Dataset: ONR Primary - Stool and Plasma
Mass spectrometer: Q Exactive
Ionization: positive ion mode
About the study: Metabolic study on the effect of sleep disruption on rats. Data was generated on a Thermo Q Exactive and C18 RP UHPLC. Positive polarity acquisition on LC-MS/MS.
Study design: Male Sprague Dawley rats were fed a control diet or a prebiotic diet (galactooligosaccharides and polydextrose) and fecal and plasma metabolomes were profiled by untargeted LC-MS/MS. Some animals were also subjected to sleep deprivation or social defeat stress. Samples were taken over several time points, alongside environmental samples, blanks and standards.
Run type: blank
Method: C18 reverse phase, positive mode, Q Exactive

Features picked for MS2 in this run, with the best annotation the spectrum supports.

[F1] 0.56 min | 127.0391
strong (>30%): 81.034 [C5H5O+ (CH2O2 lost)] 109.029 [C6H5O2+ (H2O lost)] 127.039 [C6H7O3+ precursor]
medium (5-30%): 53.039 [C4H5+ (C2H2O3 lost)] 67.935 71.050 [C4H7O+ (C2O2 lost)] 81.070 84.960 85.029 [C4H5O2+ (C2H2O lost)] 109.065
weak (<5%): 56.966 57.034 [C3H5O+ (C3H2O2 lost)] 69.034 [C4H5O+ (C2H2O2 lost)] 102.970
-> The ion is C6H7O3+. Confidence 1.00.

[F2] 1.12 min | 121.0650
strong (>30%): 93.070 [C7H9+ (CO lost)] 103.055 [C8H7+ (H2O lost)] 121.065 [C8H9O+ precursor]
medium (5-30%): 91.055 [C7H7+ (CH2O lost)] 95.050 [C6H7O+ (C2H2 lost)] 97.008
weak (<5%): 53.039 [C4H5+ (C4H4O lost)] 78.998 79.055 [C6H7+ (C2H2O lost)] 84.960 94.074 99.004 105.045 116.966
-> The ion is C8H9O+. Confidence 1.00.

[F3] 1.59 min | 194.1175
strong (>30%): 135.044 [C8H7O2+ (C3H9N lost)] 194.117 [C11H16NO2+ precursor]
medium (5-30%): 58.066 [C3H8N+]
weak (<5%): 116.968 136.047 179.944 188.925
-> The ion is C11H16NO2+. Confidence 0.99.
Structure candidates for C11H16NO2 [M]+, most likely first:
(4-carboxyphenyl)methyl-trimethylazanium, C[N+](C)(C)Cc1ccc(C(=O)O)cc1 0.15
C[N+](C)(C)CC(=O)c1ccc(O)cc1 (in silico) 0.07
not listed 0.78

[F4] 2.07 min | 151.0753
strong (>30%): 105.070 [C8H9+ (CH2O2 lost)] 123.081 [C8H11O+ (CO lost)] 151.075 [C9H11O2+ precursor]
medium (5-30%): 67.055 [C5H7+ (C4H4O2 lost)] 79.055 [C6H7+ (C3H4O2 lost)] 91.055 [C7H7+ (C2H4O2 lost)] 95.050 [C6H7O+ (C3H4O lost)] 95.086 [C7H11+ (C2O2 lost)] 107.049 [C7H7O+ (C2H4O lost)] 108.021 109.065 [C7H9O+ (C2H2O lost)] 123.044 [C7H7O2+ (C2H4 lost)] 133.065 [C9H9O+ (H2O lost)] 141.055
-> The ion is C9H11O2+. Confidence 1.00.
Structure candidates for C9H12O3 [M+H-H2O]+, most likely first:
4-(cyclopenten-1-yl)-4-oxobutanoic acid, O=C(O)CCC(=O)C1=CCCC1 0.12
3-(4-oxocyclohex-2-en-1-yl)propanoic acid, O=C(O)CCC1C=CC(=O)CC1 0.08
not listed 0.80

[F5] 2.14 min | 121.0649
strong (>30%): 121.065 [C8H9O+ precursor]
medium (5-30%): 91.055 [C7H7+ (CH2O lost)] 93.070 [C7H9+ (CO lost)] 95.049 [C6H7O+ (C2H2 lost)] 97.008 103.054 [C8H7+ (H2O lost)]
weak (<5%): 55.019 [C3H3O+ (C5H6 lost)] 78.998 79.055 [C6H7+ (C2H2O lost)] 84.960 99.004 105.045 105.070 116.966
-> The ion is C8H9O+. Confidence 1.00.

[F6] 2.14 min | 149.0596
strong (>30%): 107.049 [C7H7O+ (C2H2O lost)] 121.065 [C8H9O+ (CO lost)] 149.060 [C9H9O2+ precursor]
medium (5-30%): 55.019 [C3H3O+ (C6H6O lost)] 79.055 [C6H7+ (C3H2O2 lost)] 89.940 91.055 [C7H7+ (C2H2O2 lost)] 93.070 [C7H9+ (C2O2 lost)] 103.055 [C8H7+ (CH2O2 lost)] 107.950 122.019 125.961 130.029 130.967
-> The ion is C9H9O2+. Confidence 1.00.

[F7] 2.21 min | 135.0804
strong (>30%): 79.055 [C6H7+ (C3H4O lost)] 135.080 [C9H11O+ precursor]
medium (5-30%): 55.019 [C3H3O+ (C6H8 lost)] 55.935 91.055 [C7H7+ (C2H4O lost)] 93.070 [C7H9+ (C2H2O lost)] 105.071 [C8H9+ (CH2O lost)] 107.049 [C7H7O+ (C2H4 lost)] 107.086 [C8H11+ (CO lost)] 109.065 [C7H9O+ (C2H2 lost)] 117.070 [C9H9+ (H2O lost)]
weak (<5%): 76.933 81.034 [C5H5O+ (C4H6 lost)] 126.955
-> The ion is C9H11O+. Confidence 1.00.
Structure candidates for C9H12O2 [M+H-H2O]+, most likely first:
3a-hydroxy-5,6,7,7a-tetrahydro-4H-inden-1-one, O=C1C=CC2(O)CCCCC12 0.05
7-hydroxy-3a,4,5,6,7,7a-hexahydroinden-1-one, O=C1C=CC2CCCC(O)C12 0.03
3-(cyclohexen-1-yl)prop-2-enoic acid, O=C(O)C=CC1=CCCCC1 0.03
not listed 0.89

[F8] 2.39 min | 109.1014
strong (>30%): 67.055 [C5H7+ (C3H6 lost)] 81.070 [C6H9+ (C2H4 lost)] 87.005 109.101 [C8H13+ precursor]
medium (5-30%): 53.039 [C4H5+ (C4H8 lost)] 55.055 [C4H7+ (C4H6 lost)] 67.935 79.055 [C6H7+ (C2H6 lost)] 81.034 96.010
weak (<5%): 68.943 91.055 105.003 107.086
-> The ion is C8H13+. Confidence 1.00.

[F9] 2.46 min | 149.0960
strong (>30%): 109.065 [C7H9O+ (C3H4 lost)] 121.065 [C8H9O+ (C2H4 lost)] 149.096 [C10H13O+ precursor]
medium (5-30%): 91.055 [C7H7+ (C3H6O lost)] 93.070 [C7H9+ (C3H4O lost)] 105.070 [C8H9+ (C2H4O lost)] 107.049 [C7H7O+ (C3H6 lost)] 107.085 [C8H11+ (C2H2O lost)] 107.951 121.101 [C9H13+ (CO lost)] 122.019 125.961 130.966 131.086 [C10H11+ (H2O lost)]
-> The ion is C10H13O+. Confidence 1.00.

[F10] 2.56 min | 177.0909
strong (>30%): 131.086 [C10H11+ (CH2O2 lost)] 149.096 [C10H13O+ (CO lost)] 159.080 [C11H11O+ (H2O lost)] 177.091 [C11H13O2+ precursor]
medium (5-30%): 79.055 [C6H7+ (C5H6O2 lost)] 91.055 [C7H7+ (C4H6O2 lost)] 93.070 [C7H9+ (C4H4O2 lost)] 95.050 [C6H7O+ (C5H6O lost)] 105.070 [C8H9+ (C3H4O2 lost)] 107.086 [C8H11+ (C3H2O2 lost)] 117.070 [C9H9+ (C2H4O2 lost)] 133.065 [C9H9O+ (C2H4O lost)] 135.080 [C9H11O+ (C2H2O lost)] 145.028
-> Likely formula C11H12O2 ([M+H]+, ion C11H13O2+). Confidence 0.84.
Structure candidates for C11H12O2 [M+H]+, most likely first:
tetracyclo[6.3.0.02,6.05,9]undecane-3,11-dione, O=C1CC2C3CC(=O)C4C3CC2C14 0.06
2,3a,5,6,7,7a-hexahydro-1H-cyclopenta[a]pentalene-3,4-dione, O=C1CCC2=C1C1C(=O)CCC1C2 0.04
not listed 0.90

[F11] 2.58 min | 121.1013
strong (>30%): 93.070 [C7H9+ (C2H4 lost)] 105.070 [C8H9+ (CH4 lost)] 121.101 [C9H13+ precursor]
medium (5-30%): 79.055 [C6H7+ (C3H6 lost)] 91.055 [C7H7+ (C2H6 lost)] 95.050 97.008 103.055 116.966 119.085
weak (<5%): 67.055 [C5H7+ (C4H6 lost)] 78.997 84.960 99.004
-> The ion is C9H13+. Class: Benzene and substituted derivatives. May be an in-source fragment. Confidence 1.00.

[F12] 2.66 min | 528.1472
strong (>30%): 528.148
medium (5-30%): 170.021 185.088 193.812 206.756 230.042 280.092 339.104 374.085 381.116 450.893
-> Not annotated.

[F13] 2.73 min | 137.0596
strong (>30%): 137.060 [C8H9O2+ precursor]
medium (5-30%): 55.935 67.055 [C5H7+ (C3H2O2 lost)] 81.070 [C6H9+ (C2O2 lost)] 91.055 [C7H7+ (CH2O2 lost)] 93.070 [C7H9+ (CO2 lost)] 95.086 109.065 [C7H9O+ (CO lost)] 109.101 119.086 122.036 [C7H6O2+•] 128.951
weak (<5%): 79.055 [C6H7+ (C2H2O2 lost)] 94.042 [C6H6O+•]
-> The ion is C8H9O2+. Confidence 1.00.
Structure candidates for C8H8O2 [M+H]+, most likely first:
2,5-Dimethyl-1,4-benzoquinone, CC1=CC(=O)C(C)=CC1=O 0.07
Phenylacetic acid, O=C(O)Cc1ccccc1 0.05
not listed 0.88

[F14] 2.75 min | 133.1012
strong (>30%): 105.070 [C8H9+ (C2H4 lost)] 133.101 [C10H13+ precursor]
medium (5-30%): 91.055 [C7H7+ (C3H6 lost)] 131.086
weak (<5%): 55.055 67.055 79.055 92.058 93.070 [C7H9+ (C3H4 lost)] 103.055 106.074 115.055 117.070 118.078
-> The ion is C10H13+. Confidence 1.00.

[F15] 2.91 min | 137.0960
strong (>30%): 67.055 [C5H7+ (C4H6O lost)] 109.101 [C8H13+ (CO lost)] 137.096 [C9H13O+ precursor]
medium (5-30%): 55.935 81.070 [C6H9+ (C3H4O lost)] 95.086 [C7H11+ (C2H2O lost)] 108.089 109.065 [C7H9O+ (C2H4 lost)] 122.036 128.951
weak (<5%): 79.055 [C6H7+ (C3H6O lost)] 91.055 [C7H7+ (C2H6O lost)] 107.086 [C8H11+ (CH2O lost)] 110.105
-> The ion is C9H13O+. Confidence 1.00.

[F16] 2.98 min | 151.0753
strong (>30%): 123.081 [C8H11O+ (CO lost)]
medium (5-30%): 67.055 [C5H7+ (C4H4O2 lost)] 81.070 [C6H9+ (C3H2O2 lost)] 95.086 [C7H11+ (C2O2 lost)] 105.070 [C8H9+ (CH2O2 lost)] 107.086 [C8H11+ (CO2 lost)] 109.065 [C7H9O+ (C2H2O lost)] 151.075 [C9H11O2+ precursor]
weak (<5%): 79.055 [C6H7+ (C3H4O2 lost)] 91.055 [C7H7+ (C2H4O2 lost)] 93.070 95.050 [C6H7O+ (C3H4O lost)] 109.101 124.084
-> The ion is C9H11O2+. Confidence 1.00.

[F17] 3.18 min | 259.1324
strong (>30%): 213.128 [C15H17O+ (CH2O2 lost)] 259.133 [C16H19O3+ precursor]
medium (5-30%): 83.086 [C6H11+] 145.101 [C11H13+] 171.117 [C13H15+ (C3H4O3 lost)] 173.133 [C13H17+ (C3H2O3 lost)] 185.133 [C14H17+ (C2H2O3 lost)] 195.117 [C15H15+ (CH2O2 + H2O lost)] 217.122 [C14H17O2+ (C2H2O lost)] 231.138 [C15H19O2+ (CO lost)] 241.123 [C16H17O2+ (H2O lost)]
weak (<5%): 91.054 [C7H7+] 131.086 [C10H11+] 157.101 [C12H13+]
-> The ion is C16H19O3+. Confidence 0.99.

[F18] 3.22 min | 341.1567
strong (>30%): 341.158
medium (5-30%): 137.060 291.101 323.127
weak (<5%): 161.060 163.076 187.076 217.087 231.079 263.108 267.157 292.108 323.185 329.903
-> Unassigned.

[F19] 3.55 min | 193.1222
strong (>30%): 81.034 [C5H5O+] 95.050 [C6H7O+ (C6H10O lost)] 105.070 [C8H9+ (C4H8O2 lost)] 133.065 [C9H9O+ (C3H8O lost)] 135.044 [C8H7O2+ (C4H10 lost)] 147.117 [C11H15+ (CH2O2 lost)] 161.060 193.122 [C12H17O2+ precursor]
medium (5-30%): 79.055 [C6H7+] 91.055 [C7H7+] 107.049 [C7H7O+ (C5H10O lost)] 119.086 [C9H11+ (C3H6O2 lost)] 133.101 [C10H13+ (C2H4O2 lost)] 138.044
-> The ion is C12H17O2+. Confidence 0.99.

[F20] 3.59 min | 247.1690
strong (>30%): 107.086 [C8H11+] 135.080 [C9H11O+] 145.101 [C11H13+] 159.117 [C12H15+ (C4H8O2 lost)] 183.117 [C14H15+ (C2H8O2 lost)] 187.112 [C13H15O+ (C3H8O lost)] 194.059 201.127 [C14H17O+ (C2H6O lost)] 201.164 [C15H21+ (CH2O2 lost)] 229.123 229.159 [C16H21O+ (H2O lost)] 247.169 [C16H23O2+ precursor]
medium (5-30%): 124.087 173.096 [C12H13O+ (C4H10O lost)]
-> The ion is C16H23O2+. Confidence 1.00.

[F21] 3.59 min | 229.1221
strong (>30%): 147.080 [C10H11O+ (C5H6O lost)] 159.080 [C11H11O+ (C4H6O lost)] 171.117 [C13H15+ (C2H2O2 lost)] 229.122 [C15H17O2+ precursor]
medium (5-30%): 91.055 [C7H7+] 109.101 [C8H13+] 119.086 [C9H11+] 159.117 [C12H15+ (C3H2O2 lost)] 169.101 [C13H13+ (C2H4O2 lost)] 173.096 [C12H13O+ (C3H4O lost)] 183.117 [C14H15+ (CH2O2 lost)] 187.112 [C13H15O+ (C2H2O lost)] 201.128 [C14H17O+ (CO lost)] 211.111
-> The ion is C15H17O2+. Confidence 1.00.

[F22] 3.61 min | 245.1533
strong (>30%): 199.148 [C15H19+ (CH2O2 lost)] 245.154 [C16H21O2+ precursor]
medium (5-30%): 97.102 [C7H13+] 125.096 [C8H13O+] 143.085 [C11H11+] 145.101 [C11H13+] 151.039 157.101 [C12H13+ (C4H8O2 lost)] 159.117 [C12H15+ (C4H6O2 lost)] 185.132 [C14H17+ (C2H4O2 lost)] 187.111 189.112 217.159 [C15H21O+ (CO lost)] 227.143 [C16H19O+ (H2O lost)]
-> The ion is C16H21O2+. Confidence 1.00.
Structure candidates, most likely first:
Fenestrel, CCC1C(c2ccccc2)=CCC(C(=O)O)C1C as [M+H]+ 0.12
C=C1CCCC2(C)CC3OC(=O)C4(CC4)C3CC12O as [M+H-H2O]+ 0.04
not listed 0.84

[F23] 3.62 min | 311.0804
strong (>30%): 108.045 [C6H6NO+] 156.011 [C6H6NO2S+ (piece *S(=O)(=O)c1ccc(N)cc1)] 156.077 [C6H10N3O2+ (piece *Nc1cc(OC)nc(OC)n1)] 311.080 [C12H15N4O4S+ precursor]
medium (5-30%): 92.050 [C6H6N+ (piece *c1ccc(N)cc1)] 155.069 218.023 [C6H8N3O4S+ (piece *S(=O)(=O)Nc1cc(OC)nc(OC)n1)] 245.103 [C12H13N4O2+ (H2O2S lost)]
weak (<5%): 127.050 [C5H7N2O2+] 154.061 [C6H8N3O2+ (piece *Nc1cc(OC)nc(OC)n1)] 157.081 173.058 230.080 236.033
-> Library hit: Sulfadimethoxine; C12H14N4O4S; [M+H]+; COc1cc(NS(=O)(=O)c2ccc(N)cc2)nc(OC)n1.

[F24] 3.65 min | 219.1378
strong (>30%): 159.117 [C12H15+ (C2H4O2 lost)] 219.138 [C14H19O2+ precursor]
medium (5-30%): 81.070 [C6H9+] 105.070 [C8H9+] 117.070 [C9H9+] 131.086 [C10H11+ (C4H8O2 lost)] 145.101 [C11H13+ (C3H6O2 lost)] 157.101 [C12H13+ (C2H6O2 lost)] 159.081 [C11H11O+ (C3H8O lost)] 163.075 [C10H11O2+ (C4H8 lost)] 173.132 [C13H17+ (CH2O2 lost)] 183.117 [C14H15+ (2 H2O lost)] 189.091 [C12H13O2+ (C2H6 lost)] 201.127 [C14H17O+ (H2O lost)]
-> The ion is C14H19O2+. Confidence 1.00.

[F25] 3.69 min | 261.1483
strong (>30%): 215.143 [C15H19O+ (CH2O2 lost)] 261.149 [C16H21O3+ precursor]
medium (5-30%): 105.070 [C8H9+] 123.081 [C8H11O+] 131.086 [C10H11+] 159.081 [C11H11O+] 159.117 [C12H15+] 171.117 [C13H15+ (C3H6O3 lost)] 173.132 [C13H17+ (C3H4O3 lost)] 187.112 [C13H15O+ (C3H6O2 lost)] 187.149 [C14H19+ (C2H2O3 lost)] 197.132 200.119 [C14H16O+•] 243.138 [C16H19O2+ (H2O lost)]
-> The ion is C16H21O3+. Confidence 1.00.

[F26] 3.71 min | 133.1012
strong (>30%): 91.055 [C7H7+ (C3H6 lost)] 105.070 [C8H9+ (C2H4 lost)] 133.101 [C10H13+ precursor]
medium (5-30%): 67.055 [C5H7+ (C5H6 lost)] 79.055 [C6H7+ (C4H6 lost)] 131.086
weak (<5%): 55.055 [C4H7+ (C6H6 lost)] 92.058 93.070 103.054 106.074
-> The ion is C10H13+. Confidence 1.00.

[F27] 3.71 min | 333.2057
strong (>30%): 231.138 [C15H19O2+] 269.190 [C19H25O+ (CH2O2 + H2O lost)] 277.143 [C16H21O4+ (C4H8 lost)] 287.200 315.194 333.206 [C20H29O4+ precursor]
medium (5-30%): 107.086 [C8H11+] 121.101 [C9H13+] 147.080 [C10H11O+] 203.143 [C14H19O+] 213.128 [C15H17O+] 241.159 [C17H21O+ (C3H8O3 lost)] 251.179 [C19H23+ (CH6O4 lost)] 287.164
-> Likely formula C20H28O4 ([M+H]+, ion C20H29O4+). Confidence 0.94.

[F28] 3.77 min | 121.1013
strong (>30%): 79.055 [C6H7+ (C3H6 lost)] 93.070 [C7H9+ (C2H4 lost)] 121.101 [C9H13+ precursor]
medium (5-30%): 67.055 [C5H7+ (C4H6 lost)] 91.055 [C7H7+ (C2H6 lost)] 95.050 97.008 103.054 105.070 [C8H9+ (CH4 lost)] 116.966
weak (<5%): 55.055 [C4H7+ (C5H6 lost)] 65.039 92.058 94.074
-> The ion is C9H13+. Confidence 1.00.

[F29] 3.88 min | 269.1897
strong (>30%): 269.189 [C19H25O+ precursor]
medium (5-30%): 59.050 [C3H7O+] 147.080 [C10H11O+] 155.086 [C12H11+] 157.101 [C12H13+] 169.101 [C13H13+] 171.116 [C13H15+ (C6H10O lost)] 183.116 195.117 [C15H15+ (C4H10O lost)] 199.147 209.131 211.148 [C16H19+ (C3H6O lost)] 223.148 [C17H19+ (C2H6O lost)] 251.180 [C19H23+ (H2O lost)]
-> The ion is C19H25O+. Confidence 1.00.

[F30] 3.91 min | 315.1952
strong (>30%): 315.195 [C20H27O3+ precursor]
medium (5-30%): 145.101 [C11H13+] 163.112 [C11H15O+] 195.117 [C15H15+] 209.133 [C16H17+] 251.179 [C19H23+ (CH2O2 + H2O lost)] 269.190 [C19H25O+ (CH2O2 lost)]
weak (<5%): 95.086 [C7H11+] 107.086 [C8H11+] 147.081 [C10H11O+] 185.132 [C14H17+] 195.029 227.143 [C16H19O+ (C4H8O2 lost)] 297.184
-> The ion is C20H27O3+. Confidence 1.00.

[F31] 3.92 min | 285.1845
strong (>30%): 239.179 [C18H23+ (CH2O2 lost)] 285.185 [C19H25O2+ precursor]
medium (5-30%): 109.101 [C8H13+] 131.086 [C10H11+] 163.075 [C10H11O2+] 165.019 171.117 [C13H15+] 183.029 183.117 [C14H15+] 197.133 [C15H17+ (C4H8O2 lost)] 225.163 [C17H21+ (C2H4O2 lost)] 239.142 253.086 267.174
-> The ion is C19H25O2+. Confidence 1.00.

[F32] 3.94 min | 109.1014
strong (>30%): 67.055 [C5H7+ (C3H6 lost)] 109.101 [C8H13+ precursor]
medium (5-30%): 55.055 [C4H7+ (C4H6 lost)] 79.055 [C6H7+ (C2H6 lost)] 81.070 [C6H9+ (C2H4 lost)] 87.005
weak (<5%): 65.039 67.935 68.058 69.070 81.034 91.055 94.042 107.086
-> The ion is C8H13+. May be an in-source fragment. Confidence 1.00.

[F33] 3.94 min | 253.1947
strong (>30%): 197.132 [C15H17+ (C4H8 lost)] 253.195 [C19H25+ precursor]
medium (5-30%): 91.055 [C7H7+] 137.060 155.085 [C12H11+ (C7H14 lost)] 169.101 [C13H13+ (C6H12 lost)] 171.117 [C13H15+ (C6H10 lost)] 179.086 183.117 [C14H15+ (C5H10 lost)] 207.080 211.148 [C16H19+ (C3H6 lost)] 225.091 248.088
weak (<5%): 247.086
-> The ion is C19H25+. Confidence 0.99.
